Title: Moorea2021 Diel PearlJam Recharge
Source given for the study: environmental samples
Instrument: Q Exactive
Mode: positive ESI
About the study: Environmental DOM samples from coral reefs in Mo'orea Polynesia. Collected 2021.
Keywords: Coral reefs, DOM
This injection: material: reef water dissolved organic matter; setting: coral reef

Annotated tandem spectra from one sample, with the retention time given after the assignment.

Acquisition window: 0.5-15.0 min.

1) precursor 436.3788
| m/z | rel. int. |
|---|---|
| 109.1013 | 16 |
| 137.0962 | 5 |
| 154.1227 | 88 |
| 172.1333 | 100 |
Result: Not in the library, but it fragments like FA 18:1 amide of gamma-aminobutyric acid offset by +68.0626 = +C5H8. That gives C27H49NO3 ([M+H]+). The formula is firmer than the structure. Retention time: 11.5 min.
Fragment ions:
  109.1013 C8H13+
  137.0962 C9H13O+
  154.1227 C9H16NO+
  172.1333 C9H18NO2+

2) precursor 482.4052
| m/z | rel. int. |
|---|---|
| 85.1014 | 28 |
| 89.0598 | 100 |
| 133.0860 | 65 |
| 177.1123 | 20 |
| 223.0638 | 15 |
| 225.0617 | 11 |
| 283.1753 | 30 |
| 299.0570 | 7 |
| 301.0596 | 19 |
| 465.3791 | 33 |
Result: Ion C25H56NO7+, likely [M+NH4]+ of C25H52O7; structure open. Class: Organooxygen compounds. (p = 0.96). Retention time: 10.9 min.
Fragment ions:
  85.1014 C6H13+
  283.1753 C12H27O7+
  465.3791 C25H53O7+ loss of NH3
Structure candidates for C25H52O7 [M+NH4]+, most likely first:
  CCCCCCCCCCCCCOCCOCCOCCOCCOCCOCCO (0.30)
  CC(C)CCCCCCCCCCOCCOCCOCCOCCOCCOCCO (0.09)
  something else (0.61)

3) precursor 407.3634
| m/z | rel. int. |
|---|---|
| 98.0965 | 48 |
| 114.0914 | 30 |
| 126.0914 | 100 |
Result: Composition C25H47N2O2+; not identified further. (p = 0.99). Retention time: 11.7 min.
Fragment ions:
  98.0965 C6H12N+
  114.0914 C6H12NO+
  126.0914 C7H12NO+

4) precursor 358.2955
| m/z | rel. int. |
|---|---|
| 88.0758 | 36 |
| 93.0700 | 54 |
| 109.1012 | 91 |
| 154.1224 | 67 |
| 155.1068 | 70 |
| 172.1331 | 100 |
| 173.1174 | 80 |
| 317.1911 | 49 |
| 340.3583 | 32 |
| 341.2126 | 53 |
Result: Composition C20H40NO4+; not identified further. (p = 0.93). Retention time: 10.6 min.
Fragment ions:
  88.0758 C4H10NO+
  93.0700 C7H9+
  109.1012 C8H13+
  154.1224 C9H16NO+
  155.1068 C9H15O2+
  172.1331 C9H18NO2+
  173.1174 C9H17O3+

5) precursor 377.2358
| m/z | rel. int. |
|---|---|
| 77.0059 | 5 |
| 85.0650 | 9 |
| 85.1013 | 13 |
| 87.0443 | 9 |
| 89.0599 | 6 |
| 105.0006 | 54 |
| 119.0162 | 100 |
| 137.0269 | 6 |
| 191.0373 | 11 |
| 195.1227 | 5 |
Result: Ion C19H37O5S+, likely [M+H]+ of C19H36O5S; structure open. Class: Carboxylic acids and derivatives. (p = 0.91). Retention time: 10.9 min.
Fragment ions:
  77.0059 C2H5OS+
  85.0650 C5H9O+
  85.1013 C6H13+
  87.0443 C4H7O2+
  105.0006 C3H5O2S+
  119.0162 C4H7O2S+
  137.0269 C4H9O3S+
  191.0373 C7H11O4S+
  195.1227 C8H19O5+

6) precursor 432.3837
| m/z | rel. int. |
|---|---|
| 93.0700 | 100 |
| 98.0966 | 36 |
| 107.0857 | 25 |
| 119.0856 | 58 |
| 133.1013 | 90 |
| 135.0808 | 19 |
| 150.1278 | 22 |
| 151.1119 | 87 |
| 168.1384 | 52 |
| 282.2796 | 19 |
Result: Ion C28H50NO2+, likely [M+H]+ of C28H49NO2; structure open. (p = 0.76). Retention time: 11.8 min.
Fragment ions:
  93.0700 C7H9+
  98.0966 C6H12N+
  107.0857 C8H11+
  119.0856 C9H11+
  133.1013 C10H13+
  135.0808 C9H11O+
  150.1278 C10H16N+
  151.1119 C10H15O+
  168.1384 C10H18NO+
  282.2796 C18H36NO+

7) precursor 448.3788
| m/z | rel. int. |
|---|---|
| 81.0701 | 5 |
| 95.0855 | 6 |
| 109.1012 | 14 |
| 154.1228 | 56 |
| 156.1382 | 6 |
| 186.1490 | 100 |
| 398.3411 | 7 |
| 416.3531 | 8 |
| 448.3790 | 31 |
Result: Tentative composition C28H50NO3+. (p = 0.87). Retention time: 11.6 min.
Fragment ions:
  81.0701 C6H9+
  95.0855 C7H11+
  109.1012 C8H13+
  154.1228 C9H16NO+
  156.1382 C9H18NO+
  186.1490 C10H20NO2+
  398.3411 C27H44NO+ loss of CH6O2
  416.3531 C27H46NO2+ loss of CH4O
  448.3790 C28H50NO3+ precursor

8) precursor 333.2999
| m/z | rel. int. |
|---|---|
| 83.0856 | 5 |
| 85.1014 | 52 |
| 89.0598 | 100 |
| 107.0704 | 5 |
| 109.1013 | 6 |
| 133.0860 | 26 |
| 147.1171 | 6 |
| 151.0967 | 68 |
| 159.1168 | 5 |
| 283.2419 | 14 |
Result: Composition C19H41O4+; not identified further. (p = 1.00). Retention time: 11.0 min.
Fragment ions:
  83.0856 C6H11+
  85.1014 C6H13+
  107.0704 C4H11O3+
  109.1013 C8H13+
  147.1171 C11H15+
  151.0967 C6H15O4+

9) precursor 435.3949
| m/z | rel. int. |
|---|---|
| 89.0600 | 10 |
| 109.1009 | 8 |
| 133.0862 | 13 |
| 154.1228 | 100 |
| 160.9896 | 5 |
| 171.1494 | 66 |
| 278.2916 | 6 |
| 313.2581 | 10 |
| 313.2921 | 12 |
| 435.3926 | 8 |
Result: Composition C27H51N2O2+; not identified further. (p = 1.00). Retention time: 11.4 min.
Fragment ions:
  109.1009 C8H13+
  154.1228 C9H16NO+
  171.1494 C9H19N2O+
  435.3926 C27H51N2O2+ precursor

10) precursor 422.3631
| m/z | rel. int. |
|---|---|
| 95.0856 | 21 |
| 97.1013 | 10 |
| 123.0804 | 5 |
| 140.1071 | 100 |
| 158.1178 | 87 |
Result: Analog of FA 18:1 amide of gamma-aminobutyric acid; mass difference +54.0470, +C4H6. So [M+H]+ of C26H47NO3. The formula is firmer than the structure. Retention time: 11.4 min.
Fragment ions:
  95.0856 C7H11+
  97.1013 C7H13+
  140.1071 C8H14NO+
  158.1178 C8H16NO2+

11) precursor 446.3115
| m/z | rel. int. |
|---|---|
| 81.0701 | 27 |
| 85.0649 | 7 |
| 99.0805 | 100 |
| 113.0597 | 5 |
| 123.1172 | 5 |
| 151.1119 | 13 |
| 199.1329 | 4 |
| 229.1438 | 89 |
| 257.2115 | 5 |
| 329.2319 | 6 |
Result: Ion C23H44NO7+, likely [M+NH4]+ of C23H40O7; structure open. (p = 0.91). Retention time: 11.0 min.
Fragment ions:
  81.0701 C6H9+
  85.0649 C5H9O+
  99.0805 C6H11O+
  113.0597 C6H9O2+
  123.1172 C9H15+
  151.1119 C10H15O+
  199.1329 C11H19O3+
  229.1438 C12H21O4+
  257.2115 C15H29O3+
  329.2319 C18H33O5+

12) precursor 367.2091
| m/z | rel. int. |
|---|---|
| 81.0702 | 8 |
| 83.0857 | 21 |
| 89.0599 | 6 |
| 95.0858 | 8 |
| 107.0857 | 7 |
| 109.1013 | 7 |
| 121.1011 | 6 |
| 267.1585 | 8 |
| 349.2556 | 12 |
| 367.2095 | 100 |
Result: Ion C18H32NaO6+, likely [M+Na]+ of C18H32O6; structure open. Class: Fatty Acyls. Another ion of the same compound would help confirm this. (p = 0.93). Retention time: 10.5 min.
Fragment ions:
  81.0702 C6H9+
  83.0857 C6H11+
  89.0599 C4H9O2+
  95.0858 C7H11+
  107.0857 C8H11+
  109.1013 C8H13+
  121.1011 C9H13+
  267.1585 C15H23O4+
  367.2095 C18H32NaO6+ precursor

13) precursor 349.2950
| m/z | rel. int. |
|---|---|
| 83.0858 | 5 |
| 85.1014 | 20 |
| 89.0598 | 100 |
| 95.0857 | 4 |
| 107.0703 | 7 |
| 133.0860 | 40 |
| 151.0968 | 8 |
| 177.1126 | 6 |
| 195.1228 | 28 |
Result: Ion C19H41O5+, likely [M+H]+ of C19H40O5; structure open. Class: Organooxygen compounds. (p = 0.97). Retention time: 10.7 min.
Fragment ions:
  83.0858 C6H11+
  85.1014 C6H13+
  95.0857 C7H11+
  107.0703 C4H11O3+
  151.0968 C6H15O4+
  195.1228 C8H19O5+
Structure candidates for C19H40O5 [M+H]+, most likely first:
  2-[2-[2-(2-undecoxyethoxy)ethoxy]ethoxy]ethanol, CCCCCCCCCCCOCCOCCOCCOCCO (0.30)
  2-[2-[2-[2-(3-methyldecoxy)ethoxy]ethoxy]ethoxy]ethanol, CCCCCCCC(C)CCOCCOCCOCCOCCO (0.06)
  2-[2-[2-[2-(2-methyldecoxy)ethoxy]ethoxy]ethoxy]ethanol, CCCCCCCCC(C)COCCOCCOCCOCCO (0.05)
  2-[2-[2-[2-(9-methyldecoxy)ethoxy]ethoxy]ethoxy]ethanol, CC(C)CCCCCCCCOCCOCCOCCOCCO (0.04)
  2-[2-[2-[2-(4-methyldecoxy)ethoxy]ethoxy]ethoxy]ethanol, CCCCCCC(C)CCCOCCOCCOCCOCCO (0.03)
  something else (0.52)

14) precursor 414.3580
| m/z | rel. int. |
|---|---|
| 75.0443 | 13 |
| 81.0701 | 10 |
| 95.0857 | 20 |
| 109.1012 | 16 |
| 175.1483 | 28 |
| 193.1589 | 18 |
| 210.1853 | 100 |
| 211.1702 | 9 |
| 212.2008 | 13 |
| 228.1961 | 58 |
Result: Tentative composition C24H48NO4+. (p = 0.85). Retention time: 11.3 min.
Fragment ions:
  75.0443 C3H7O2+
  81.0701 C6H9+
  95.0857 C7H11+
  109.1012 C8H13+
  175.1483 C13H19+
  193.1589 C13H21O+
  210.1853 C13H24NO+
  211.1702 C13H23O2+
  212.2008 C13H26NO+
  228.1961 C13H26NO2+

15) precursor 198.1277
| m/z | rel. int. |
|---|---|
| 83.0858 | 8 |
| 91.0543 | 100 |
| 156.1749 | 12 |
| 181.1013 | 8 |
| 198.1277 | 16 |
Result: Composition C14H16N+; not identified further. Class: Benzene and substituted derivatives. (p = 1.00). Retention time: 13.1 min.
Fragment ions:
  83.0858 C6H11+
  91.0543 C7H7+
  181.1013 C14H13+ loss of NH3
  198.1277 C14H16N+ precursor

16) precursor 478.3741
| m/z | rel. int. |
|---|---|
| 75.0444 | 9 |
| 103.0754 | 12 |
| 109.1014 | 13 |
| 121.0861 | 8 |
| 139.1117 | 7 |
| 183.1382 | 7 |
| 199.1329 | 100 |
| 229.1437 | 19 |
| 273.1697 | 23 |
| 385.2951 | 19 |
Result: Ion C25H52NO7+, likely [M+NH4]+ of C25H48O7; structure open. (p = 0.93). Retention time: 11.2 min.
Fragment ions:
  75.0444 C3H7O2+
  103.0754 C5H11O2+
  109.1014 C8H13+
  121.0861 C5H13O3+
  139.1117 C9H15O+
  183.1382 C11H19O2+
  199.1329 C11H19O3+
  229.1437 C12H21O4+
  385.2951 C22H41O5+ loss of C3H11NO2

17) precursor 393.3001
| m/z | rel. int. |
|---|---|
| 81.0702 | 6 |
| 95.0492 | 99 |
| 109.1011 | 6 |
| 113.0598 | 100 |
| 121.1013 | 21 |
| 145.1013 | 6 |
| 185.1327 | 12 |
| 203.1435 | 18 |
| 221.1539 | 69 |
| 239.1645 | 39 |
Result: Composition C24H41O4+; not identified further. (p = 0.95). Retention time: 11.1 min.
Fragment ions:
  81.0702 C6H9+
  95.0492 C6H7O+
  109.1011 C8H13+
  113.0598 C6H9O2+
  121.1013 C9H13+
  145.1013 C11H13+
  185.1327 C14H17+
  203.1435 C14H19O+
  221.1539 C14H21O2+
  239.1645 C14H23O3+

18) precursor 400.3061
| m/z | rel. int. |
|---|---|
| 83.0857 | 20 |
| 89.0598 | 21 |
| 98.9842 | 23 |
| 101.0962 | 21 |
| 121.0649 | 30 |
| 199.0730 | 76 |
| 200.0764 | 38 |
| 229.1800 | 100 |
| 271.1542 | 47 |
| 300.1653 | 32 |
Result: Ion C22H42NO5+, likely [M+NH4]+ of C22H38O5; structure open. (p = 0.96). Retention time: 10.5 min.
Fragment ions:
  83.0857 C6H11+
  101.0962 C6H13O+
  121.0649 C8H9O+
  229.1800 C13H25O3+
  271.1542 C14H23O5+
Structure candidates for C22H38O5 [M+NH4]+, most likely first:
  Triton X-45(n=4), CC(C)(C)CC(C)(C)c1ccc(OCCOCCOCCOCCO)cc1 (0.11)
  something else (0.89)

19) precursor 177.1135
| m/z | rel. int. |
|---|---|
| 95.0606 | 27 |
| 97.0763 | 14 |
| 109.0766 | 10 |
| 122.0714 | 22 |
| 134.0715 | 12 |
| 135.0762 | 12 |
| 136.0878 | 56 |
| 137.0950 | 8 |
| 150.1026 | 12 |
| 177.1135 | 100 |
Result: Composition C9H13N4+; not identified further. (p = 1.00). Retention time: 12.7 min.
Fragment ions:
  95.0606 C5H7N2+ loss of C4H6N2
  97.0763 C5H9N2+ loss of C4H4N2
  109.0766 C6H9N2+ loss of C3H4N2
  122.0714 C6H8N3+ loss of C3H5N
  134.0715 C7H8N3+ loss of C2H5N
  136.0878 C7H10N3+ loss of C2H3N
  137.0950 C7H11N3+•
  150.1026 C8H12N3+ loss of HCN
  177.1135 C9H13N4+ precursor

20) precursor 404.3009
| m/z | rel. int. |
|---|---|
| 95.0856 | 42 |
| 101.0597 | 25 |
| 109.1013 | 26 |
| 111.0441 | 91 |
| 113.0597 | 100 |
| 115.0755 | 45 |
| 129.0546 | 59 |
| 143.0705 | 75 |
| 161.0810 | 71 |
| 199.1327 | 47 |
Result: Composition C21H42NO6+; not identified further. (p = 0.91). Retention time: 10.7 min.
Fragment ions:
  95.0856 C7H11+
  101.0597 C5H9O2+
  109.1013 C8H13+
  111.0441 C6H7O2+
  113.0597 C6H9O2+
  115.0755 C6H11O2+
  129.0546 C6H9O3+
  143.0705 C7H11O3+
  161.0810 C7H13O4+
  199.1327 C11H19O3+

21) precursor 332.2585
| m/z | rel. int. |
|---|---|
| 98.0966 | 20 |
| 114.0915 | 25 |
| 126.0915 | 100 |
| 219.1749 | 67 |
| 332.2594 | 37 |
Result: Ion C21H34NO2+, likely [M+H]+ of C21H33NO2; structure open. Class: Benzene and substituted derivatives. (p = 0.97). Retention time: 11.0 min.
Fragment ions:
  98.0966 C6H12N+
  114.0915 C6H12NO+
  126.0915 C7H12NO+
  219.1749 C15H23O+
  332.2594 C21H34NO2+ precursor
Structure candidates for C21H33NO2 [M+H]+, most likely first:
  1-[(3,5-ditert-butyl-4-hydroxyphenyl)methyl]azepan-2-one, CC(C)(C)c1cc(CN2CCCCCC2=O)cc(C(C)(C)C)c1O (0.41)
  something else (0.59)

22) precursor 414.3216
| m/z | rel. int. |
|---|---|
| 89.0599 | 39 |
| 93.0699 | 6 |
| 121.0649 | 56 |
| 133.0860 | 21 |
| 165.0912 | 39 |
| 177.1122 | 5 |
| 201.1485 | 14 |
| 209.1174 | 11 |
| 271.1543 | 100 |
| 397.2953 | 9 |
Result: Composition C23H44NO5+; not identified further. (p = 1.00). Retention time: 10.7 min.
Fragment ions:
  93.0699 C7H9+
  121.0649 C8H9O+
  165.0912 C10H13O2+
  201.1485 C11H21O3+
  209.1174 C12H17O3+
  271.1543 C14H23O5+
  397.2953 C23H41O5+ loss of NH3

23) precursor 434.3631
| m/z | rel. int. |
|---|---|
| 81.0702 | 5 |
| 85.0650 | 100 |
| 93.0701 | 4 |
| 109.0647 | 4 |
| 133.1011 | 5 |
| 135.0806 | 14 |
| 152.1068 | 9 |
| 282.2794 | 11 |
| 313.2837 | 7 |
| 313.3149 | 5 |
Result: Ion C27H48NO3+, likely [M+H]+ of C27H47NO3; structure open. (p = 0.80). Retention time: 11.7 min.
Fragment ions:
  81.0702 C6H9+
  85.0650 C5H9O+
  93.0701 C7H9+
  109.0647 C7H9O+
  133.1011 C10H13+
  135.0806 C9H11O+
  152.1068 C9H14NO+
  282.2794 C18H36NO+

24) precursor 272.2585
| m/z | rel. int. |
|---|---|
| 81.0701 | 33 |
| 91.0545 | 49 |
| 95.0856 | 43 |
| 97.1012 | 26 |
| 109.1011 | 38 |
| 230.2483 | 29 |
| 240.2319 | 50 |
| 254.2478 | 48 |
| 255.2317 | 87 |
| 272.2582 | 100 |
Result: Ion C16H34NO2+, likely [M+H]+ of C16H33NO2; structure open. (p = 0.92). Retention time: 10.5 min.
Fragment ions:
  81.0701 C6H9+
  91.0545 C7H7+
  95.0856 C7H11+
  97.1012 C7H13+
  109.1011 C8H13+
  230.2483 C14H32NO+ loss of C2H2O
  240.2319 C15H30NO+ loss of CH4O
  254.2478 C16H32NO+ loss of H2O
  255.2317 C16H31O2+ loss of NH3
  272.2582 C16H34NO2+ precursor
Structure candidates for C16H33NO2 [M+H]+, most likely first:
  Myristoyl Ethanolamide, CCCCCCCCCCCCCC(=O)NCCO (0.11)
  something else (0.89)

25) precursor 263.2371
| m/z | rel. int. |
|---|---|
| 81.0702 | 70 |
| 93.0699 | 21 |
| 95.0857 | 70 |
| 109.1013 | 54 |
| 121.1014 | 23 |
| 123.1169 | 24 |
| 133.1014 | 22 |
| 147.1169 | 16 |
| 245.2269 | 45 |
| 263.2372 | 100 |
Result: Composition C18H31O+; not identified further. Class: Fatty Acyls. (p = 1.00). Retention time: 10.7 min.
Fragment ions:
  81.0702 C6H9+
  93.0699 C7H9+
  95.0857 C7H11+
  109.1013 C8H13+
  121.1014 C9H13+
  123.1169 C9H15+
  133.1014 C10H13+
  147.1169 C11H15+
  245.2269 C18H29+ loss of H2O
  263.2372 C18H31O+ precursor

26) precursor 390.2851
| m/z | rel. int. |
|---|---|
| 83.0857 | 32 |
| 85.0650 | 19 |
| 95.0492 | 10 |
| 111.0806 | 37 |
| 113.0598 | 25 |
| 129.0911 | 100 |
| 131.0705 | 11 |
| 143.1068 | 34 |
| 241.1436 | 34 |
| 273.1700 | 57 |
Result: Ion C20H40NO6+, likely [M+NH4]+ of C20H36O6; structure open. (p = 0.99). Retention time: 10.5 min.
Fragment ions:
  83.0857 C6H11+
  85.0650 C5H9O+
  95.0492 C6H7O+
  111.0806 C7H11O+
  113.0598 C6H9O2+
  129.0911 C7H13O2+
  131.0705 C6H11O3+
  143.1068 C8H15O2+
  273.1700 C14H25O5+

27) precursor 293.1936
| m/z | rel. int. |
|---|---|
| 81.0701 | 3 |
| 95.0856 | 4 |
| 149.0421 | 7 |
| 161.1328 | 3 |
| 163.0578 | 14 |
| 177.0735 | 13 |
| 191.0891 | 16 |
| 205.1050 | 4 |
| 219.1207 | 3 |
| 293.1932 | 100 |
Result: Composition C18H29OS+; not identified further. (p = 0.96). Retention time: 10.7 min.
Fragment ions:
  81.0701 C6H9+
  95.0856 C7H11+
  149.0421 C9H9S+
  161.1328 C12H17+
  163.0578 C10H11S+
  177.0735 C11H13S+
  191.0891 C12H15S+
  205.1050 C13H17S+ loss of C5H12O
  219.1207 C14H19S+ loss of C4H10O
  293.1932 C18H29OS+ precursor

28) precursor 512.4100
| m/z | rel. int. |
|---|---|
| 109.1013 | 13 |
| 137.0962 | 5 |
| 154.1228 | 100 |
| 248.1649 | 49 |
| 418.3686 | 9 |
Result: Composition C33H54NO3+; not identified further. (p = 0.99). Retention time: 12.4 min.
Fragment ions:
  109.1013 C8H13+
  137.0962 C9H13O+
  154.1228 C9H16NO+
  248.1649 C15H22NO2+
  418.3686 C27H48NO2+ loss of C6H6O

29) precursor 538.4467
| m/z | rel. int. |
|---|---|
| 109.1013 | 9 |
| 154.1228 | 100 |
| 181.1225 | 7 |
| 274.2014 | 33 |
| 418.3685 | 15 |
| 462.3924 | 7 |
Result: Ion C32H60NO5+, likely [M+H]+ of C32H59NO5; structure open. (p = 0.98). Retention time: 12.0 min.
Fragment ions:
  109.1013 C8H13+
  154.1228 C9H16NO+
  181.1225 C11H17O2+
  274.2014 C14H28NO4+
  418.3685 C27H48NO2+
Structure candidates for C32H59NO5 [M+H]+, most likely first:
  CCCCCCCCC=CCCCCCCCC(=O)NCC1(CC(=O)OCCOCCOC)CCCCC1 (in silico) (0.16)
  something else (0.84)
